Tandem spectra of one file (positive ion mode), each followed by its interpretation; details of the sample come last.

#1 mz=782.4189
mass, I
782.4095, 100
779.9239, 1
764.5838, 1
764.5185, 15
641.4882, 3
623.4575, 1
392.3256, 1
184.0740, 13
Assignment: Unassigned. Elutes at 4.1 min.

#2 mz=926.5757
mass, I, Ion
909.5543, 15, C49H82O13P+ (loss of NH3)
649.5165, 100, 
Assignment: [M+NH4]+ of PI 40:7, C49H81O13P (rule-based lipid annotation). Sum composition; the individual chains are not resolved. Elutes at 5.3 min.

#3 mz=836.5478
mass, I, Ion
836.5495, 100, precursor
819.5217, 19, C46H76O10P+ (loss of NH3)
818.5696, 4, 
801.5090, 7, C46H74O9P+ (loss of H2O + NH3)
783.4950, 1, C46H72O8P+ (loss of 2 H2O + NH3)
651.5338, 20, 
647.5042, 2, 
385.2743, 21, 
361.2743, 21, C23H37O3+
337.2735, 29, C21H37O3+
184.0719, 6, 
Assignment: Lipid: PS 40:6 (C46H78NO10P, [M+H]+). Elutes at 4.7 min.

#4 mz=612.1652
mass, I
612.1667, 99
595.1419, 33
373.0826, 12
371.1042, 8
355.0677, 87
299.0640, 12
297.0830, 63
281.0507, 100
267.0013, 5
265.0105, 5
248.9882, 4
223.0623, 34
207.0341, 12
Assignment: Unknown. Elutes at 5.3 min.

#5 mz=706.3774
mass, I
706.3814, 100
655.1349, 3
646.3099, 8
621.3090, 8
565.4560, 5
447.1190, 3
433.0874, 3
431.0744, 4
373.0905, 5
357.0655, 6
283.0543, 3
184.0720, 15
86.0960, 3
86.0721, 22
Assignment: Unassigned. Elutes at 4.7 min.

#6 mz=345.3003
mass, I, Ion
345.3026, 30, precursor
328.0797, 5, 
327.2906, 100, C20H39O3+ (loss of H2O)
271.2651, 5, C17H35O2+ (loss of C3H6O2)
253.2528, 22, C17H33O+ (loss of C3H8O3)
Assignment: The ion is C20H41O4+. Estimated probability 1.00. Elutes at 3.1 min.

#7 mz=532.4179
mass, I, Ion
532.4209, 40, precursor
515.3956, 12, C29H55O7+ (loss of NH3)
497.3845, 100, C29H53O6+ (loss of H2O + NH3)
313.2737, 31, C19H37O3+
259.1569, 25, C16H21NO2+•
227.1299, 5, 
185.1146, 5, 
171.1020, 5, C9H15O3+
125.0958, 5, C8H13O+
Assignment: The ion is C29H58NO7+. Estimated probability 1.00. Elutes at 4.1 min.

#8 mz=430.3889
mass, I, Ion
430.3904, 100, precursor
413.3649, 2, C25H49O4+ (loss of NH3)
412.3717, 1, 
395.3583, 2, 
297.2797, 20, C19H37O2+
239.2394, 1, 
174.1470, 4, 
156.1380, 1, C9H18NO+
Assignment: The ion is C25H52NO4+. Estimated probability 1.00. Elutes at 4.0 min.

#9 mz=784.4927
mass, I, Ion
784.4958, 100, precursor
726.5086, 11, 
726.4821, 4, C43H69NO6P+ (loss of C2H2O2)
643.4736, 84, C43H63O4+
599.4985, 5, 
184.0733, 9, C5H15NO4P+
Assignment: The ion is C45H71NO8P+. Class: Glycerophospholipids. Estimated probability 0.94. Elutes at 5.2 min.

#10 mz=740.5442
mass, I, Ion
723.5164, 11, C38H76O10P+ (loss of NH3)
625.5200, 4, 
599.4941, 24, 
551.5036, 100, C35H67O4+
Assignment: Level 3: PG 32:0 | C38H75O10P | [M+NH4]+. Only the total of carbons and double bonds is known. Elutes at 5.8 min.

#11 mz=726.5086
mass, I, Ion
726.5065, 100, precursor
724.2043, 1, 
685.2340, 14, 
644.2928, 27, 
624.3067, 1, 
184.0722, 19, C9H12O4+•
Assignment: Lipid: PC 32:4 (C40H72NO8P, [M+H]+). Elutes at 4.7 min.

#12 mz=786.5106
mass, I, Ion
786.5117, 100, precursor
728.5236, 24, 
645.4883, 75, C43H65O4+
601.5150, 8, 
184.0723, 5, C5H15NO4P+
Assignment: Formula only (level 4): ion C45H73NO8P+; adduct uncertain. Elutes at 5.4 min.

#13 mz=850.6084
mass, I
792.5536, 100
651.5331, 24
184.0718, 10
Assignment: No confident match or formula. Elutes at 5.8 min.

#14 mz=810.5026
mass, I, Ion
810.4999, 100, precursor
807.9943, 4, 
767.4659, 42, C43H69NaO8P+ (loss of C2H5N)
687.4970, 4, 
669.4884, 76, 
647.5134, 6, 
625.5177, 17, 
186.0777, 11, 
185.0754, 13, 
184.0730, 55, 
164.0095, 4, C2H8NNaO4P+
Assignment: The ion is C45H74NNaO8P+. Estimated probability 0.95. Elutes at 6.0 min.

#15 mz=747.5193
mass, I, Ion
747.5262, 33, precursor
575.5042, 100, C37H67O4+
469.3645, 9, C24H54O6P+
301.1407, 19, C11H26O7P+
Assignment: Ion C40H76O10P+, likely [M+H]+ of C40H75O10P; structure open. Estimated probability 0.99. Elutes at 5.5 min.

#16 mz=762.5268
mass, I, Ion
762.5227, 64, precursor
745.5062, 11, C40H74O10P+ (loss of NH3)
621.4869, 7, C34H70O7P+
573.4877, 100, C37H65O4+
184.0732, 6, 
Assignment: Level 3: PG 34:3 | C40H73O10P | [M+NH4]+. Elutes at 5.0 min.

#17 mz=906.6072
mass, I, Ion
906.6085, 40, precursor
889.5803, 16, C47H86O13P+ (loss of NH3)
806.5734, 32, 
629.5508, 100, C41H73O4+
Assignment: The ion is C47H89NO13P+. Estimated probability 1.00. Elutes at 6.1 min.

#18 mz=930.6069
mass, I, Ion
930.5974, 30, precursor
913.5790, 18, C49H86O13P+ (loss of NH3)
653.5494, 100, 
Assignment: Ion C49H89NO13P+, likely [M+NH4]+ of C49H85O13P; structure open. Estimated probability 1.00. Elutes at 6.0 min.

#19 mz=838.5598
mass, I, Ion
821.5312, 57, C46H78O10P+ (loss of NH3)
820.5821, 12, 
803.5143, 20, 
782.4280, 11, 
782.3980, 6, 
780.5504, 19, C44H79NO8P+ (loss of C2H2O2)
697.5312, 6, C44H74O4P+
653.5556, 25, 
649.5208, 100, 
601.3474, 15, C31H54O9P+
561.2779, 6, 
385.2747, 58, C25H37O3+
339.2890, 91, C21H39O3+
184.0744, 11, C5H15NO4P+
Assignment: The ion is C46H81NO10P+. Class: Glycerophospholipids. Estimated probability 1.00. Elutes at 5.1 min.

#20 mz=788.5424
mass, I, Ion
788.5310, 100, 
771.5161, 22, C42H76O10P+ (loss of NH3)
770.5607, 6, 
753.5167, 3, 
735.4928, 3, C42H72O8P+ (loss of 2 H2O + NH3)
728.4904, 8, C39H71NO9P+ (loss of C3H8O)
647.5031, 20, C36H72O7P+
339.2904, 12, C21H39O3+
337.2744, 48, C21H37O3+
335.2573, 9, C21H35O3+
184.0731, 9, C5H15NO4P+
Assignment: Ion C42H79NO10P+, likely [M+NH4]+ of C42H75O10P; structure open. Estimated probability 0.94. Elutes at 4.8 min.

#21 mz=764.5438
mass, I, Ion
764.5424, 25, precursor
747.5214, 12, C40H76O10P+ (loss of NH3)
575.5048, 100, C37H67O4+
Assignment: Ion C40H79NO10P+, likely [M+NH4]+ of C40H75O10P; structure open. Estimated probability 0.94. Elutes at 5.4 min.

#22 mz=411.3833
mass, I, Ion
411.3807, 100, precursor
394.3107, 2, 
394.2970, 5, 
393.3751, 15, C26H49O2+ (loss of H2O)
267.2694, 4, C18H35O+
151.0294, 2, 
127.1121, 11, C8H15O+
109.1004, 49, C8H13+
67.0559, 4, 
59.0636, 2, 
Assignment: The ion is C26H51O3+. Estimated probability 1.00. Elutes at 4.6 min.

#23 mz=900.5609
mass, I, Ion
883.5345, 15, C47H80O13P+ (loss of NH3)
623.5056, 100, 
Assignment: Ion C47H83NO13P+, likely [M+NH4]+ of C47H79O13P; structure open. Class: Glycerophospholipids. Estimated probability 1.00. Elutes at 5.2 min.

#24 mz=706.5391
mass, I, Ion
706.5394, 100, precursor
704.2883, 5, 
184.0734, 43, C5H15NO4P+
125.0002, 4, C2H6O4P+
Assignment: [M+H]+ of PC 30:0, C38H76NO8P (rule-based lipid annotation). Sum composition; the individual chains are not resolved. Elutes at 6.0 min.

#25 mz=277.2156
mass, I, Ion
277.2183, 61, precursor
235.1695, 100, C15H23O2+ (loss of C3H6)
179.1051, 18, 
Assignment: Ion C18H29O2+, likely [M+H]+ of C18H28O2; structure open. Estimated probability 0.97. Elutes at 5.3 min.

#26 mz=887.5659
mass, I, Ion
887.5673, 44, precursor
827.4716, 17, 
702.5568, 7, 
627.5349, 100, C41H71O4+
341.3031, 8, C21H41O3+
Assignment: Ion C47H84O13P+, likely [M+H]+ of C47H83O13P; structure open. Estimated probability 0.93. Elutes at 5.9 min.

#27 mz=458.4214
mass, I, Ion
458.4209, 100, precursor
441.3932, 2, C27H53O4+ (loss of NH3)
440.4097, 1, C27H54NO3+ (loss of H2O)
423.3886, 1, 
409.3647, 1, 
325.3083, 11, C21H41O2+
174.1487, 12, C9H20NO2+
156.1378, 3, C9H18NO+
98.0982, 1, 
Assignment: The ion is C27H56NO4+. Class: Fatty Acyls. Estimated probability 0.99. Elutes at 5.0 min.

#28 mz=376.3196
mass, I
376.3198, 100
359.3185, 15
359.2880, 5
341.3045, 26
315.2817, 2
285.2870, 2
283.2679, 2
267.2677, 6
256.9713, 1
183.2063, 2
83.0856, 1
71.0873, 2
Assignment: No annotation. Elutes at 3.4 min.

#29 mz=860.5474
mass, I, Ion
860.5372, 100, precursor
843.5194, 10, C48H76O10P+ (loss of NH3)
842.4593, 1, 
825.5075, 3, C48H74O9P+ (loss of H2O + NH3)
801.4626, 7, 
800.4265, 3, 
677.4792, 2, 
644.2912, 1, 
643.2802, 1, 
387.2897, 1, C25H39O3+
385.2716, 19, 
361.2733, 16, C23H37O3+
240.1378, 1, C16H18NO+
184.0750, 1, C12H10NO+
Assignment: Tentative composition C48H79NO10P+. Elutes at 4.6 min.

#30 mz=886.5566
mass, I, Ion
886.5625, 73, precursor
869.5328, 40, C50H78O10P+ (loss of NH3)
851.5482, 5, 
851.5192, 7, C50H76O9P+ (loss of H2O + NH3)
387.2884, 100, C25H39O3+
385.2739, 83, 
266.1751, 5, C15H24NO3+
Assignment: Ion C50H81NO10P+, likely [M+NH4]+ of C50H77O10P; structure open. Estimated probability 0.98. Elutes at 4.7 min.

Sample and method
Organism or sample type: Mus musculus
Health: muscular dystrophy model
Genotype: mdx/mTR mutant
Material: tibialis anterior skeletal muscle
Method: positive mode
Title: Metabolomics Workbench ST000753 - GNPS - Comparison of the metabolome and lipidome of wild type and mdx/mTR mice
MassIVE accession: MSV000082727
